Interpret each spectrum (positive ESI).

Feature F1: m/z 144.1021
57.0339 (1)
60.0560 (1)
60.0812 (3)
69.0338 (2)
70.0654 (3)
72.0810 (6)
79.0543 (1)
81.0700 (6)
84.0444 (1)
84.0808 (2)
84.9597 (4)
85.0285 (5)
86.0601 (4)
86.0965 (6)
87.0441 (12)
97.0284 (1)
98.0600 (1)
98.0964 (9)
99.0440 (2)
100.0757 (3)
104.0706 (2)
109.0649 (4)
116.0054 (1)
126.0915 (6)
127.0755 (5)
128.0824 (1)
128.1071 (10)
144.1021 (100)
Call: Composition C7H14NO2+; not identified further. Possibly formed in the source. Estimated probability 1.00. Observed at 0.3 min.
Peak formulas, by exact mass: m/z 144.1021 precursor | m/z 127.0755 C7H11O2+ | m/z 126.0915 C7H12NO+ | m/z 109.0649 C7H9O+ | m/z 104.0706 C4H10NO2+ | m/z 100.0757 C5H10NO+ | m/z 99.0440 C5H7O2+ | m/z 98.0964 C6H12N+ | m/z 98.0600 C5H8NO+ | m/z 87.0441 C4H7O2+ | m/z 86.0965 C5H12N+ | m/z 86.0601 C4H8NO+ | m/z 85.0285 C4H5O2+ | m/z 84.0808 C5H10N+ | m/z 84.0444 C4H6NO+ | m/z 81.0700 C6H9+ | m/z 79.0543 C6H7+ | m/z 72.0810 C4H10N+ | m/z 70.0654 C4H8N+ | m/z 69.0338 C4H5O+ | m/z 60.0812 C3H10N+ | m/z 57.0339 C3H5O+

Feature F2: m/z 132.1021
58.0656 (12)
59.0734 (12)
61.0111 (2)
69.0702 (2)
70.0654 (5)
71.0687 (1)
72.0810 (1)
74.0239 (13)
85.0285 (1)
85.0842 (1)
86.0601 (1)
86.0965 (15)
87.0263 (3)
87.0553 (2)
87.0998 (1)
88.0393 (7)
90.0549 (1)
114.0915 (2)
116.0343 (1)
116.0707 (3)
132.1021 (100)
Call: Composition C6H14NO2+; not identified further. Estimated probability 1.00. Observed at 0.3 min.
Peak formulas, by exact mass: m/z 132.1021 precursor | m/z 116.0707 C5H10NO2+ | m/z 114.0915 C6H12NO+ | m/z 90.0549 C3H8NO2+ | m/z 88.0393 C3H6NO2+ | m/z 86.0965 C5H12N+ | m/z 86.0601 C4H8NO+ | m/z 74.0239 C2H4NO2+ | m/z 72.0810 C4H10N+ | m/z 70.0654 C4H8N+ | m/z 69.0702 C5H9+ | m/z 58.0656 C3H8N+

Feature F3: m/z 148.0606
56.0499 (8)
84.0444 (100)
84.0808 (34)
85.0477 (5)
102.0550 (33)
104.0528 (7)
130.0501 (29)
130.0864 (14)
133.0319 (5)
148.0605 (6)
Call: Tentative: glutamic acid (C5H9NO4, [M+H]+), NC(CCC(=O)O)C(=O)O, or a close isomer. Observed at 0.3 min.
Peak formulas, by exact mass: m/z 148.0605 precursor | m/z 130.0501 C5H8NO3+ | m/z 102.0550 C4H8NO2+ | m/z 84.0444 C4H6NO+ | m/z 56.0499 C3H6N+

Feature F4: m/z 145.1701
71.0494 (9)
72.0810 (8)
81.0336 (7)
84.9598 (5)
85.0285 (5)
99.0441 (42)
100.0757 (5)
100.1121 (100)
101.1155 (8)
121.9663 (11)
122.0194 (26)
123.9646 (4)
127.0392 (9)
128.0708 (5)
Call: C8H21N2+; most likely C8H20N2 as [M+H]+. No structure assigned. Estimated probability 0.95. Observed at 0.1 min.
Peak formulas, by exact mass: m/z 100.1121 C6H14N+ | m/z 72.0810 C4H10N+

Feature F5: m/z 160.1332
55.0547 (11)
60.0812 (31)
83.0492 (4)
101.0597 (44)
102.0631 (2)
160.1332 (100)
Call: Composition C8H18NO2+; not identified further. Estimated probability 1.00. Observed at 0.3 min.
Peak formulas, by exact mass: m/z 160.1332 precursor | m/z 101.0597 C5H9O2+ | m/z 83.0492 C5H7O+ | m/z 60.0812 C3H10N+ | m/z 55.0547 C4H7+

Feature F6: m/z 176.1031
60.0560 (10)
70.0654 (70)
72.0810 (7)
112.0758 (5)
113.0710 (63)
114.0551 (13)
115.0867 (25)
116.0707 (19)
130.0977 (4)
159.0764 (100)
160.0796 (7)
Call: Putatively Citrulline (C6H13N3O3, [M+H]+): NC(=O)NCCCC(N)C(=O)O. Observed at 0.3 min.
Peak formulas, by exact mass: m/z 159.0764 C6H11N2O3+ | m/z 130.0977 C5H12N3O+ | m/z 116.0707 C5H10NO2+ | m/z 115.0867 C5H11N2O+ | m/z 114.0551 C5H8NO2+ | m/z 113.0710 C5H9N2O+ | m/z 70.0654 C4H8N+

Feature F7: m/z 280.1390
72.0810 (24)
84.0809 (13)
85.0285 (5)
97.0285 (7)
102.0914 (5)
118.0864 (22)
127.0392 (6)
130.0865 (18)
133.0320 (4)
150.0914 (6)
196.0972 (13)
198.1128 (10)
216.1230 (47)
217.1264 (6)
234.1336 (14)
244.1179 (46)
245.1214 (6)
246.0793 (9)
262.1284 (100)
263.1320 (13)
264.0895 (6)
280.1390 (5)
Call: C11H22NO7+; most likely C11H21NO7 as [M+H]+. No structure assigned. Class: Carboxylic acids and derivatives. Estimated probability 0.91. Observed at 0.3 min.
Peak formulas, by exact mass: m/z 280.1390 precursor | m/z 262.1284 C11H20NO6+ | m/z 244.1179 C11H18NO5+ | m/z 234.1336 C10H20NO5+ | m/z 216.1230 C10H18NO4+ | m/z 198.1128 C10H16NO3+ | m/z 196.0972 C10H14NO3+ | m/z 150.0914 C9H12NO+ | m/z 130.0865 C6H12NO2+ | m/z 127.0392 C6H7O3+ | m/z 118.0864 C5H12NO2+ | m/z 102.0914 C5H12NO+ | m/z 97.0285 C5H5O2+ | m/z 85.0285 C4H5O2+ | m/z 84.0809 C5H10N+ | m/z 72.0810 C4H10N+
Ranked candidates for C11H21NO7 [M+H]+: 0.16 N-(1-deoxy-fructopyranos-1-yl)-valine betaine, CC(C)C(NCC1(O)OCC(O)C(O)C1O)C(=O)O | 0.13 N-(1-Deoxy-1-fructosyl)valine, CC(C)C(NCC1(O)OC(CO)C(O)C1O)C(=O)O | 0.11 CC(C)C(NCC(=O)C(O)C(O)C(O)CO)C(=O)O | 0.60 something else

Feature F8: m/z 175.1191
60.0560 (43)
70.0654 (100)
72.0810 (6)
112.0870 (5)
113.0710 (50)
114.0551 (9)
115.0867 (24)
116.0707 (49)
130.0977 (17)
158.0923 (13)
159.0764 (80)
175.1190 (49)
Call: [M+H]+ of C6H14N4O2: Arginine, NC(N)=NCCCC(N)C(=O)O. Estimated probability 0.92. Observed at 0.2 min.
Peak formulas, by exact mass: m/z 175.1190 precursor | m/z 158.0923 C6H12N3O2+ | m/z 130.0977 C5H12N3O+ | m/z 116.0707 C5H10NO2+ | m/z 115.0867 C5H11N2O+ | m/z 114.0551 C5H8NO2+ | m/z 113.0710 C5H9N2O+ | m/z 112.0870 C5H10N3+ | m/z 72.0810 C4H10N+ | m/z 70.0654 C4H8N+
Ranked candidates for C6H14N4O2 [M+H]+: 0.92 Arginine, NC(N)=NCCCC(N)C(=O)O | 0.08 something else

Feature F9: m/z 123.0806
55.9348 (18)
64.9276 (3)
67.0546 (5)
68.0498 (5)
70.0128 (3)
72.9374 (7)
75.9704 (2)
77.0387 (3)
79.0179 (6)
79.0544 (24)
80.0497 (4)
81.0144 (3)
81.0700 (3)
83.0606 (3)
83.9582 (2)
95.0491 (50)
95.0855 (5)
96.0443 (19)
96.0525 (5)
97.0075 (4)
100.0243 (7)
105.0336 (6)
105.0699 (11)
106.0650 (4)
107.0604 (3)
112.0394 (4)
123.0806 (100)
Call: C8H11O+; most likely C8H10O as [M+H]+. No structure assigned. Estimated probability 0.94. Observed at 0.1 min.
Peak formulas, by exact mass: m/z 123.0806 precursor | m/z 105.0699 C8H9+ | m/z 95.0855 C7H11+ | m/z 95.0491 C6H7O+ | m/z 81.0700 C6H9+ | m/z 79.0544 C6H7+ | m/z 79.0179 C5H3O+ | m/z 77.0387 C6H5+ | m/z 67.0546 C5H7+
Ranked candidates for C8H10O [M+H]+: 0.12 4-Ethylphenol, CCc1ccc(O)cc1 | 0.07 2-Ethylphenol, CCc1ccccc1O | 0.06 3-Ethylphenol, CCc1cccc(O)c1 | 0.03 2-Phenylethanol, OCCc1ccccc1 | 0.03 1-Phenylethanol, CC(O)c1ccccc1 | 0.69 something else

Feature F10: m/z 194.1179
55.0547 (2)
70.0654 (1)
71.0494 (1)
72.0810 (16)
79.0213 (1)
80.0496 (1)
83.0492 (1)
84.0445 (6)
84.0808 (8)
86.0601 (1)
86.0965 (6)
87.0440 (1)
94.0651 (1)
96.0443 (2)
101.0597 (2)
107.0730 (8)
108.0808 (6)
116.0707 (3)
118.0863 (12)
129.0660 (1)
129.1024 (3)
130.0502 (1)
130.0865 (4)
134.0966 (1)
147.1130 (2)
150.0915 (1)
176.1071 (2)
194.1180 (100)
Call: C11H16NO2+; most likely C11H15NO2 as [M+H]+. No structure assigned. Estimated probability 0.74. Observed at 0.3 min.
Peak formulas, by exact mass: m/z 194.1180 precursor | m/z 176.1071 C11H14NO+ | m/z 150.0915 C9H12NO+ | m/z 134.0966 C9H12N+ | m/z 130.0865 C6H12NO2+ | m/z 118.0863 C5H12NO2+ | m/z 116.0707 C5H10NO2+ | m/z 108.0808 C7H10N+ | m/z 107.0730 C7H9N+• | m/z 101.0597 C5H9O2+ | m/z 96.0443 C5H6NO+ | m/z 94.0651 C6H8N+ | m/z 87.0440 C4H7O2+ | m/z 86.0965 C5H12N+ | m/z 86.0601 C4H8NO+ | m/z 84.0808 C5H10N+ | m/z 84.0445 C4H6NO+ | m/z 83.0492 C5H7O+ | m/z 80.0496 C5H6N+ | m/z 72.0810 C4H10N+ | m/z 71.0494 C4H7O+ | m/z 70.0654 C4H8N+ | m/z 55.0547 C4H7+

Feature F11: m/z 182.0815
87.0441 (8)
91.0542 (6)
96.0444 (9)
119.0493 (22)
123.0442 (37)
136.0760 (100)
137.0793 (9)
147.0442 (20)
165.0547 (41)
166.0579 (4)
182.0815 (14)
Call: Neutral formula C9H11NO3 ([M+H]+); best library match Tyrosine, SMILES NC(Cc1ccc(O)cc1)C(=O)O. Stereochemistry is not determined. Observed at 0.3 min.
Peak formulas, by exact mass: m/z 182.0815 precursor | m/z 165.0547 C9H9O3+ | m/z 147.0442 C9H7O2+ | m/z 136.0760 C8H10NO+ | m/z 123.0442 C7H7O2+ | m/z 119.0493 C8H7O+ | m/z 91.0542 C7H7+

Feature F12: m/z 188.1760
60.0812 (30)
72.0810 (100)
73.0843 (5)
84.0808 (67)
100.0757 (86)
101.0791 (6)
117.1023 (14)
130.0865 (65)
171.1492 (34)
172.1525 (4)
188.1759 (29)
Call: C9H21N3O, [M+H]+: N1-Acetylspermidine or an isomer (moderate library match). C(CCNC(C)=O)NCCCCN. Observed at 0.2 min.
Peak formulas, by exact mass: m/z 188.1759 precursor | m/z 171.1492 C9H19N2O+ | m/z 117.1023 C5H13N2O+ | m/z 100.0757 C5H10NO+ | m/z 84.0808 C5H10N+ | m/z 72.0810 C4H10N+ | m/z 60.0812 C3H10N+
